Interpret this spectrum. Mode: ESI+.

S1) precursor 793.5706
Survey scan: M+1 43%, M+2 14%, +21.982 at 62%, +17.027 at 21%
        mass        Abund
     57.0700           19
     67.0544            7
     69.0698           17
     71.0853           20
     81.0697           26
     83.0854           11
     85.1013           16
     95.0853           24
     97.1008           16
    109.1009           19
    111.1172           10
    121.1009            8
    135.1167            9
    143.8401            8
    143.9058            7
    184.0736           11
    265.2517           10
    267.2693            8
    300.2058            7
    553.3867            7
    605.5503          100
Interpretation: Composition C44H83NaO8P+; not identified further. Another ion of the same compound would help confirm this. Retention 850 s.
Fragment ions: 605.5503 C39H73O4+ loss of C5H10NaO4P | 553.3867 C28H58O8P+ | 265.2517 C18H33O+ | 184.0736 C9H12O4+• | 135.1167 C10H15+ | 121.1009 C9H13+ | 111.1172 C8H15+ | 109.1009 C8H13+ | 97.1008 C7H13+ | 95.0853 C7H11+ | 85.1013 C6H13+ | 83.0854 C6H11+ | 81.0697 C6H9+ | 71.0853 C5H11+ | 69.0698 C5H9+ | 67.0544 C5H7+ | 57.0700 C4H9+

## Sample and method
Species: Homo sapiens
MS platform: Thermo Q Exactive Orbitrap
Preparation in this study: Cells washed with saline, scraped into cold methanol with internal standards; polar lipids analysed on a C18 column (A549 also on C30), positive mode, Q Exactive Orbitrap, full scan 220-2500 m/z at 140,000 resolution.
Sample: time: 24 hours; strain: A549; method: reversed phase C18, positive mode; genotype: wild type; treatment: 13C3 serine tracer; material: lung cancer cells
Project: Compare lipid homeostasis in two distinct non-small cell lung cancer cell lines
